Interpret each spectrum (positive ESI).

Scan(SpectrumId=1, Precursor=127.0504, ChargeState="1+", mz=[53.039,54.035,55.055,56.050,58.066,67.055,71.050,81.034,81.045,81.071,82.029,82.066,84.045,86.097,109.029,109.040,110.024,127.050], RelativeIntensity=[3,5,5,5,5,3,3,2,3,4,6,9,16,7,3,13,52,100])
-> [M+H]+ of C5H6N2O2. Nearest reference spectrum Thymine, Cc1cnc(O)nc1O; the fit is partial, so an isomer is as likely. Class: Organoheterocyclic compounds > Diazines. Observed at 3.0 min. CE 40.
Assigned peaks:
  m/z 127.050 C5H7N2O2+ (precursor)
  m/z 110.024 C5H4NO2+
  m/z 109.040 C5H5N2O+
  m/z 84.045 C4H6NO+
  m/z 82.029 C4H4NO+
  m/z 81.045 C4H5N2+
  m/z 56.050 C3H6N+
  m/z 54.035 C3H4N+

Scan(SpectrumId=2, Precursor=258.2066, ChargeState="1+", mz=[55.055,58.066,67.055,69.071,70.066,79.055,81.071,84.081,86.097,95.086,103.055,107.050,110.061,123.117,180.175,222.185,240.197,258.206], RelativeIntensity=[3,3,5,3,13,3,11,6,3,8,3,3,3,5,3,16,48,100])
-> C14H28NO3+; most likely C14H27NO3 as [M+H]+. No structure assigned. Confidence 0.96. Observed at 2.9 min. CE 40.
Structure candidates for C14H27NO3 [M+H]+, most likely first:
  CC1NC(CCCCCCCC(=O)O)CCC1O: 0.46
  something else: 0.54
Assigned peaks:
  m/z 258.206 C14H28NO3+ (precursor)
  m/z 240.197 C14H26NO2+
  m/z 222.185 C14H24NO+
  m/z 180.175 C12H22N+
  m/z 123.117 C9H15+
  m/z 110.061 C6H8NO+
  m/z 107.050 C7H7O+
  m/z 103.055 C8H7+
  m/z 95.086 C7H11+
  m/z 86.097 C5H12N+
  m/z 84.081 C5H10N+
  m/z 81.071 C6H9+
  m/z 79.055 C6H7+
  m/z 70.066 C4H8N+
  m/z 69.071 C5H9+
  m/z 67.055 C5H7+
  m/z 58.066 C3H8N+
  m/z 55.055 C4H7+

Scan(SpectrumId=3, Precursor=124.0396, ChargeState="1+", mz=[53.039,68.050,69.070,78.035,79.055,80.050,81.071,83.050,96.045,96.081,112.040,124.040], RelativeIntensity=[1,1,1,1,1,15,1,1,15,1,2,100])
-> Neutral formula C6H5NO2 ([M+H]+); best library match nicotinic acid, SMILES O=C(O)c1cccnc1. Could also be Isonicotinic acid (O=C(O)c1ccncc1). Belongs to Organoheterocyclic compounds / Pyridines and derivatives. Observed at 2.7 min. CE 40.
Assigned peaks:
  m/z 124.040 C6H6NO2+ (precursor)
  m/z 96.045 C5H6NO+
  m/z 80.050 C5H6N+
  m/z 78.035 C5H4N+
  m/z 68.050 C4H6N+
  m/z 53.039 C4H5+

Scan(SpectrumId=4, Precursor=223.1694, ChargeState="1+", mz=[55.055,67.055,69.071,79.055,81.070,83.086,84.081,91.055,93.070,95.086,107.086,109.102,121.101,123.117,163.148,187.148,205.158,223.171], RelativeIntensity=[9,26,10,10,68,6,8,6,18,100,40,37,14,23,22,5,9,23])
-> Composition C14H23O2+; not identified further. Confidence 1.00. Observed at 2.9 min. CE 40.
Assigned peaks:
  m/z 223.171 C14H23O2+ (precursor)
  m/z 187.148 C14H19+
  m/z 163.148 C12H19+
  m/z 123.117 C9H15+
  m/z 121.101 C9H13+
  m/z 109.102 C8H13+
  m/z 107.086 C8H11+
  m/z 95.086 C7H11+
  m/z 93.070 C7H9+
  m/z 91.055 C7H7+
  m/z 83.086 C6H11+
  m/z 81.070 C6H9+
  m/z 79.055 C6H7+
  m/z 69.071 C5H9+
  m/z 67.055 C5H7+
  m/z 55.055 C4H7+

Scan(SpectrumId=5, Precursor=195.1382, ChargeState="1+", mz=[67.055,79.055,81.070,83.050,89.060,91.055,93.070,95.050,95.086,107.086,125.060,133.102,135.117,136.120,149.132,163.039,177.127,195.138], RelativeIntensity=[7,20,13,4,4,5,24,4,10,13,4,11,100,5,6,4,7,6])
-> Composition C12H19O2+; not identified further. Confidence 1.00. Observed at 2.8 min. CE 40.
Assigned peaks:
  m/z 195.138 C12H19O2+ (precursor)
  m/z 149.132 C11H17+
  m/z 135.117 C10H15+
  m/z 133.102 C10H13+
  m/z 107.086 C8H11+
  m/z 95.086 C7H11+
  m/z 93.070 C7H9+
  m/z 91.055 C7H7+
  m/z 81.070 C6H9+
  m/z 79.055 C6H7+
  m/z 67.055 C5H7+

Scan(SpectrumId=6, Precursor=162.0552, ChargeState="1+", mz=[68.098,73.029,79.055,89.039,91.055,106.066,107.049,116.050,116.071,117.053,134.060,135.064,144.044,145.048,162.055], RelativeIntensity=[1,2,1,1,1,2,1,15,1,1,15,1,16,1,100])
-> Composition C9H8NO2+; not identified further. Likely class: Quinolines and derivatives. Possibly formed in the source. Confidence 1.00. Observed at 2.7 min. CE 40.
Assigned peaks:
  m/z 162.055 C9H8NO2+ (precursor)
  m/z 144.044 C9H6NO+
  m/z 134.060 C8H8NO+
  m/z 116.050 C8H6N+
  m/z 107.049 C7H7O+
  m/z 106.066 C7H8N+
  m/z 91.055 C7H7+
  m/z 89.039 C7H5+
  m/z 79.055 C6H7+
  m/z 73.029 C3H5O2+

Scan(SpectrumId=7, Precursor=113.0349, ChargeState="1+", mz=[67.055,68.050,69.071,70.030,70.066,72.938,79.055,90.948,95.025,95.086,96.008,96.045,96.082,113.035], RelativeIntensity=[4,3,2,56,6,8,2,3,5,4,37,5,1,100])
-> Uracil, C4H4N2O2, [M+H]+, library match (level 2). SMILES O=c1cc[nH]c(=O)[nH]1. Observed at 2.7 min. CE 40.
Assigned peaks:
  m/z 113.035 C4H5N2O2+ (precursor)
  m/z 96.008 C4H2NO2+
  m/z 95.025 C4H3N2O+
  m/z 70.030 C3H4NO+

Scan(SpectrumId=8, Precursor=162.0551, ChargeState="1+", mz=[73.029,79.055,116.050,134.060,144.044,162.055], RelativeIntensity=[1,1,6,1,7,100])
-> Composition C9H8NO2+; not identified further. Confidence 1.00. Observed at 2.9 min. CE 40.
Assigned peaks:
  m/z 162.055 C9H8NO2+ (precursor)
  m/z 144.044 C9H6NO+
  m/z 134.060 C8H8NO+
  m/z 116.050 C8H6N+
  m/z 79.055 C6H7+
  m/z 73.029 C3H5O2+

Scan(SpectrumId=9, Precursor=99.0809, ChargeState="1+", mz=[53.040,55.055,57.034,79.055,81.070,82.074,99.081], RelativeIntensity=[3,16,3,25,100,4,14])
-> C6H11O+; most likely C6H10O as [M+H]+. No structure assigned. Confidence 0.79. Observed at 2.8 min. CE 40.
Structure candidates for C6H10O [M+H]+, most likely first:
  Cyclohexanone, O=C1CCCCC1: 0.18
  3-methylcyclopentanone, CC1CCC(=O)C1: 0.08
  4-hexen-3-one, CC=CC(=O)CC: 0.07
  something else: 0.67
Assigned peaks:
  m/z 99.081 C6H11O+ (precursor)
  m/z 81.070 C6H9+
  m/z 55.055 C4H7+

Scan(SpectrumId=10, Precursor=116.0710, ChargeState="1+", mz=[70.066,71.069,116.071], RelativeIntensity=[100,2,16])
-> [M+H]+ of C5H9NO2: Proline, O=C(O)C1CCCN1. Likely class: Carboxylic acids and derivatives. Confidence 0.91. Observed at 2.8 min. CE 40.
Structure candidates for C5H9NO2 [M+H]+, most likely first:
  Proline, O=C(O)C1CCCN1: 0.91
  something else: 0.09
Assigned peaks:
  m/z 116.071 C5H10NO2+ (precursor)
  m/z 70.066 C4H8N+ pyrrolinium (proline/pyrrolidine immonium)

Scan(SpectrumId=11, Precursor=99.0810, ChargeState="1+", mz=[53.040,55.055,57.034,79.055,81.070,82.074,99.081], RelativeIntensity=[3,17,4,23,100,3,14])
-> C6H11O+; most likely C6H10O as [M+H]+. No structure assigned. Confidence 0.79. Observed at 2.7 min. CE 40.
Structure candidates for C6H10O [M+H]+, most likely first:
  Cyclohexanone, O=C1CCCCC1: 0.18
  3-methylcyclopentanone, CC1CCC(=O)C1: 0.08
  4-hexen-3-one, CC=CC(=O)CC: 0.07
  something else: 0.67
Assigned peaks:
  m/z 99.081 C6H11O+ (precursor)
  m/z 81.070 C6H9+
  m/z 57.034 C3H5O+
  m/z 55.055 C4H7+

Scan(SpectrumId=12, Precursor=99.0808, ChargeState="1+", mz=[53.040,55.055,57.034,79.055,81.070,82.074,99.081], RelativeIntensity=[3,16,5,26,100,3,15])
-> Composition C6H11O+; not identified further. Confidence 1.00. Observed at 2.9 min. CE 40.
Assigned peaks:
  m/z 99.081 C6H11O+ (precursor)
  m/z 81.070 C6H9+
  m/z 57.034 C3H5O+
  m/z 55.055 C4H7+

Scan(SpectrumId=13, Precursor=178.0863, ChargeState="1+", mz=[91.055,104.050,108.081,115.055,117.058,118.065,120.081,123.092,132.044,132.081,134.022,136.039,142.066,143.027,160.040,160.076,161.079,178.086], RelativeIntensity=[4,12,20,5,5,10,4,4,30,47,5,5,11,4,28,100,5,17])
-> C10H12NO2+; most likely C10H11NO2 as [M+H]+. No structure assigned. Confidence 0.85. Observed at 2.9 min. CE 40.
Structure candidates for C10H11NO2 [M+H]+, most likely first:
  3-(2-hydroxyethyl)-1,3-dihydroindol-2-one, O=C1Nc2ccccc2C1CCO: 0.09
  3-hydroxy-1,3,4,5-tetrahydro-1-benzazepin-2-one, O=C1Nc2ccccc2CCC1O: 0.08
  3a-Hydroxyfuroindoline, OC12CCOC1Nc1ccccc12: 0.04
  CC1c2ccccc2NC(=O)C1O (in silico): 0.03
  something else: 0.76
Assigned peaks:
  m/z 178.086 C10H12NO2+ (precursor)
  m/z 160.076 C10H10NO+
  m/z 142.066 C10H8N+
  m/z 136.039 C7H6NO2+
  m/z 132.081 C9H10N+
  m/z 132.044 C8H6NO+
  m/z 118.065 C8H8N+
  m/z 115.055 C9H7+
  m/z 108.081 C7H10N+
  m/z 104.050 C7H6N+
  m/z 91.055 C7H7+

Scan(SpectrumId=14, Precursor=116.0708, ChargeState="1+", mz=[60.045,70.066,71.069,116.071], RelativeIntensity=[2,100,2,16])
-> Composition C5H10NO2+; not identified further. Likely class: Carboxylic acids and derivatives. Confidence 1.00. Observed at 3.0 min. CE 40.
Assigned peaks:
  m/z 116.071 C5H10NO2+ (precursor)
  m/z 70.066 C4H8N+

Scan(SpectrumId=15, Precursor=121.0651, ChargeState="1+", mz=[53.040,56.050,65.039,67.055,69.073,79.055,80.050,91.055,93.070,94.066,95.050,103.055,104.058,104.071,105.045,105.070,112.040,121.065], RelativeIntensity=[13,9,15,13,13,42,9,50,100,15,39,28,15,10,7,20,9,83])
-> Composition C8H9O+; not identified further. Confidence 0.99. Observed at 2.8 min. CE 40.
Assigned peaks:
  m/z 121.065 C8H9O+ (precursor)
  m/z 103.055 C8H7+
  m/z 95.050 C6H7O+
  m/z 93.070 C7H9+
  m/z 91.055 C7H7+
  m/z 79.055 C6H7+
  m/z 67.055 C5H7+
  m/z 65.039 C5H5+
  m/z 53.040 C4H5+

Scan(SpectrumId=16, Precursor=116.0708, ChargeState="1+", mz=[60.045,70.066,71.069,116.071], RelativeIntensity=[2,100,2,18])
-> Composition C5H10NO2+; not identified further. Likely class: Carboxylic acids and derivatives. Possibly formed in the source. Confidence 1.00. Observed at 2.9 min. CE 40.
Assigned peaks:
  m/z 116.071 C5H10NO2+ (precursor)
  m/z 70.066 C4H8N+

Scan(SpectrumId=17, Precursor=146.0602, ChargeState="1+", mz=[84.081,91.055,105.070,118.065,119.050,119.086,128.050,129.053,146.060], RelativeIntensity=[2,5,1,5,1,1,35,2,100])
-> Composition C9H8NO+; not identified further. Likely class: Isoquinolines and derivatives. Confidence 1.00. Observed at 2.8 min. CE 40.
Assigned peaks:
  m/z 146.060 C9H8NO+ (precursor)
  m/z 128.050 C9H6N+
  m/z 118.065 C8H8N+
  m/z 91.055 C7H7+

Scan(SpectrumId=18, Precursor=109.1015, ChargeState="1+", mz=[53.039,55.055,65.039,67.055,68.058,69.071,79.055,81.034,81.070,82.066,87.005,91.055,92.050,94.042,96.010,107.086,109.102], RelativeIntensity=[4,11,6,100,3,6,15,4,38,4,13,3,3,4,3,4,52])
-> Composition C8H13+; not identified further. Confidence 1.00. Observed at 3.0 min. CE 40.
Assigned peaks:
  m/z 109.102 C8H13+ (precursor)
  m/z 81.070 C6H9+
  m/z 79.055 C6H7+
  m/z 69.071 C5H9+
  m/z 67.055 C5H7+
  m/z 65.039 C5H5+
  m/z 55.055 C4H7+
  m/z 53.039 C4H5+

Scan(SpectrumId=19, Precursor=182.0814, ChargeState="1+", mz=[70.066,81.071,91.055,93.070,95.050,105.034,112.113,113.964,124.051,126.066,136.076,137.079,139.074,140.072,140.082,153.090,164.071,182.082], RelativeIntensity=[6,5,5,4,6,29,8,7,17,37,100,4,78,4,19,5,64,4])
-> Composition C9H12NO3+; not identified further. Confidence 0.96. Observed at 2.9 min. CE 40.
Assigned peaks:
  m/z 182.082 C9H12NO3+ (precursor)
  m/z 164.071 C9H10NO2+
  m/z 136.076 C8H10NO+
  m/z 105.034 C7H5O+
  m/z 95.050 C6H7O+
  m/z 93.070 C7H9+
  m/z 91.055 C7H7+
  m/z 81.071 C6H9+
  m/z 70.066 C4H8N+

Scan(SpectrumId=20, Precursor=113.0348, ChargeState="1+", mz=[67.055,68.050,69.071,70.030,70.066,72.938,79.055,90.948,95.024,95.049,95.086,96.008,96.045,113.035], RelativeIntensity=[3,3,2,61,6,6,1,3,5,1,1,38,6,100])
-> Neutral formula C4H4N2O2 ([M+H]+); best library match Uracil, SMILES O=c1cc[nH]c(=O)[nH]1. Compound class: Organoheterocyclic compounds > Diazines. Observed at 2.9 min. CE 40.
Assigned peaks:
  m/z 113.035 C4H5N2O2+ (precursor)
  m/z 96.008 C4H2NO2+
  m/z 95.024 C4H3N2O+
  m/z 70.030 C3H4NO+

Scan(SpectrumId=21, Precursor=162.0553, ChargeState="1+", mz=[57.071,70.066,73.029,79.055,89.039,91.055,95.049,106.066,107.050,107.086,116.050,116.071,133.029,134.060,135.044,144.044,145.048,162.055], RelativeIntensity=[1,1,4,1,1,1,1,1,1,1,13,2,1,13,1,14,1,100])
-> Composition C9H8NO2+; not identified further. Likely class: Quinolines and derivatives. Possibly formed in the source. Confidence 1.00. Observed at 2.8 min. CE 40.
Assigned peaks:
  m/z 162.055 C9H8NO2+ (precursor)
  m/z 144.044 C9H6NO+
  m/z 135.044 C8H7O2+
  m/z 134.060 C8H8NO+
  m/z 133.029 C8H5O2+
  m/z 116.050 C8H6N+
  m/z 107.050 C7H7O+
  m/z 106.066 C7H8N+
  m/z 91.055 C7H7+
  m/z 89.039 C7H5+
  m/z 79.055 C6H7+
  m/z 73.029 C3H5O2+

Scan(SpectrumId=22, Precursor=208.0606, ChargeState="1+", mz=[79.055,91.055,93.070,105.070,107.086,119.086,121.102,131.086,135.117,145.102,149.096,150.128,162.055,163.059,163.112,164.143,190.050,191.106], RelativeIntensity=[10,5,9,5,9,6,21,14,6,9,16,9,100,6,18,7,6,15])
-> Composition C10H10NO4+; not identified further. Confidence 0.97. Observed at 2.9 min. CE 40.
Assigned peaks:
  m/z 190.050 C10H8NO3+
  m/z 162.055 C9H8NO2+
  m/z 105.070 C8H9+
  m/z 93.070 C7H9+
  m/z 91.055 C7H7+
  m/z 79.055 C6H7+

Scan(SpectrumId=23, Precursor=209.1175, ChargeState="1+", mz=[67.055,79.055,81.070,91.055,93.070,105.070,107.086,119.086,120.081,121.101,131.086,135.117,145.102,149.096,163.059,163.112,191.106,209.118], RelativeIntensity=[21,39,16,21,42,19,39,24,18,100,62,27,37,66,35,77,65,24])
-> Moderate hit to 2-Methyl-3-methoxy-4-phenylbutyric acid, COC(Cc1ccccc1)C(C)C(=O)O; C12H16O3 as [M+H]+. The formula is firmer than the structure. Observed at 2.9 min. CE 40.
Assigned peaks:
  m/z 209.118 C12H17O3+ (precursor)
  m/z 163.112 C11H15O+
  m/z 149.096 C10H13O+
  m/z 145.102 C11H13+
  m/z 135.117 C10H15+
  m/z 131.086 C10H11+
  m/z 121.101 C9H13+
  m/z 119.086 C9H11+
  m/z 107.086 C8H11+
  m/z 105.070 C8H9+
  m/z 93.070 C7H9+
  m/z 91.055 C7H7+
  m/z 81.070 C6H9+
  m/z 79.055 C6H7+
  m/z 67.055 C5H7+

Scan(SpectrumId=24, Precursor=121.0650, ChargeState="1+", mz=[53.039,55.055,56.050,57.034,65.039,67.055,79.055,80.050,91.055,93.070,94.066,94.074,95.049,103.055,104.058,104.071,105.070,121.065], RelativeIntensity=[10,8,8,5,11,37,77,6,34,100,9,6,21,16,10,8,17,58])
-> Composition C8H9O+; not identified further. Possibly formed in the source. Confidence 0.99. Observed at 3.0 min. CE 40.
Assigned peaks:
  m/z 121.065 C8H9O+ (precursor)
  m/z 103.055 C8H7+
  m/z 95.049 C6H7O+
  m/z 93.070 C7H9+
  m/z 91.055 C7H7+
  m/z 79.055 C6H7+
  m/z 67.055 C5H7+
  m/z 65.039 C5H5+
  m/z 57.034 C3H5O+
  m/z 55.055 C4H7+
  m/z 53.039 C4H5+

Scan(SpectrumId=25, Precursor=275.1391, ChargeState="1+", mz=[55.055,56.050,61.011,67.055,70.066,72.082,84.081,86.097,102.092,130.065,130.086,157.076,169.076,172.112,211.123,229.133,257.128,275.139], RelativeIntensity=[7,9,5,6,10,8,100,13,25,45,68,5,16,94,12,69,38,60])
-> C15H19N2O3+; most likely C15H18N2O3 as [M+H]+. No structure assigned. Confidence 0.96. Observed at 2.9 min. CE 40.
Structure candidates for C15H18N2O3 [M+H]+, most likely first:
  CC(C)C(NCC(=O)c1c[nH]c2ccccc12)C(=O)O (in silico): 0.12
  something else: 0.88
Assigned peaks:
  m/z 275.139 C15H19N2O3+ (precursor)
  m/z 211.123 C14H15N2+
  m/z 172.112 C12H14N+
  m/z 169.076 C11H9N2+
  m/z 157.076 C10H9N2+
  m/z 130.086 C6H12NO2+
  m/z 130.065 C9H8N+
  m/z 102.092 C5H12NO+
  m/z 86.097 C5H12N+
  m/z 84.081 C5H10N+
  m/z 72.082 C4H10N+
  m/z 70.066 C4H8N+
  m/z 67.055 C5H7+
  m/z 56.050 C3H6N+
  m/z 55.055 C4H7+

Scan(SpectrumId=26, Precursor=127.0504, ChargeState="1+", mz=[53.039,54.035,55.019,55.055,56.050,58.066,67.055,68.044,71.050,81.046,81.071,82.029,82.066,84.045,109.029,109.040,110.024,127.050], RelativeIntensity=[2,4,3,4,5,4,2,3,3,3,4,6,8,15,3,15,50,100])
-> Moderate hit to Thymine, Cc1cnc(O)nc1O; C5H6N2O2 as [M+H]+. The formula is firmer than the structure. (Organoheterocyclic compounds / Diazines). Observed at 2.7 min. CE 40.
Assigned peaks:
  m/z 127.050 C5H7N2O2+ (precursor)
  m/z 110.024 C5H4NO2+
  m/z 109.040 C5H5N2O+
  m/z 84.045 C4H6NO+
  m/z 82.029 C4H4NO+
  m/z 81.046 C4H5N2+
  m/z 56.050 C3H6N+
  m/z 54.035 C3H4N+

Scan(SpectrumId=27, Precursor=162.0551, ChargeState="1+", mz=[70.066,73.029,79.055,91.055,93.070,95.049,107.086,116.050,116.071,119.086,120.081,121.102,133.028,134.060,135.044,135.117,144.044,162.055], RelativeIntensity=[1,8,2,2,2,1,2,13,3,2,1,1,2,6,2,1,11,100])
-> C9H8NO2+; most likely C9H7NO2 as [M+H]+. No structure assigned. Confidence 0.75. Observed at 3.0 min. CE 40.
Structure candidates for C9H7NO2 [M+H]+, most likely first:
  2-hydroxy-1H-cyclohepta[b]pyrrol-8-one, O=c1ccccc2cc(O)[nH]c12: 0.05
  4,6-Dihydroxyquinoline, O=c1cc[nH]c2ccc(O)cc12: 0.04
  Quinoline-4,8-diol, Oc1ccnc2c(O)cccc12: 0.04
  1,5-isoquinolinediol, O=c1[nH]ccc2c(O)cccc12: 0.03
  something else: 0.84
Assigned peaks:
  m/z 162.055 C9H8NO2+ (precursor)
  m/z 144.044 C9H6NO+
  m/z 135.044 C8H7O2+
  m/z 134.060 C8H8NO+
  m/z 133.028 C8H5O2+
  m/z 116.050 C8H6N+
  m/z 95.049 C6H7O+
  m/z 91.055 C7H7+
  m/z 79.055 C6H7+
  m/z 73.029 C3H5O2+

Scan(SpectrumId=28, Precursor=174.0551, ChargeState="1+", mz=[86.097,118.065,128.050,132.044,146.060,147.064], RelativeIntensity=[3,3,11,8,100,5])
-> Composition C10H8NO2+; not identified further. Confidence 0.99. Observed at 2.8 min. CE 40.
Structure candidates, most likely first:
  N-Phenylmaleimide, O=C1C=CC(=O)N1c1ccccc1 as [M+H]+: 0.09
  (2-oxo-2,3-dihydro-1H-indol-3-yl)acetic acid, O=C(O)CC1C(O)=Nc2ccccc21 as [M+H-H2O]+: 0.06
  something else: 0.85
Assigned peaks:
  m/z 146.060 C9H8NO+
  m/z 132.044 C8H6NO+
  m/z 128.050 C9H6N+

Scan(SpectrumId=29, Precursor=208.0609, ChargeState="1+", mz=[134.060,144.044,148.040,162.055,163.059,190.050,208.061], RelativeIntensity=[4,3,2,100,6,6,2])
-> C10H10NO4+; most likely C10H9NO4 as [M+H]+. No structure assigned. Confidence 0.98. Observed at 2.7 min. CE 40.
Structure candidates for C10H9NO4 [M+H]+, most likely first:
  2-(6-hydroxy-2-oxo-1,3-dihydroindol-3-yl)acetic acid, O=C(O)CC1C(=O)Nc2cc(O)ccc21: 0.08
  2-(7-hydroxy-2-oxo-1,3-dihydroindol-3-yl)acetic acid, O=C(O)CC1C(=O)Nc2c(O)cccc21: 0.07
  2-(5-hydroxy-2-oxo-1,3-dihydroindol-3-yl)acetic acid, O=C(O)CC1C(=O)Nc2ccc(O)cc21 (in silico): 0.05
  something else: 0.80
Assigned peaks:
  m/z 208.061 C10H10NO4+ (precursor)
  m/z 190.050 C10H8NO3+
  m/z 162.055 C9H8NO2+
  m/z 134.060 C8H8NO+

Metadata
Species: Mus musculus
Mass spectrometer: ABI Sciex 5600 TripleTOF
Study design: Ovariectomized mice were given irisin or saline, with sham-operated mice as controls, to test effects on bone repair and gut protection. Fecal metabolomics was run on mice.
Treatment: ovariectomy plus saline injection
Material: Feces
Sample: sample source: feces; chromatography: Reversed phase; ACQUITY UPLC BEH C18 (100 x 2.1mm,1.7um)
Title: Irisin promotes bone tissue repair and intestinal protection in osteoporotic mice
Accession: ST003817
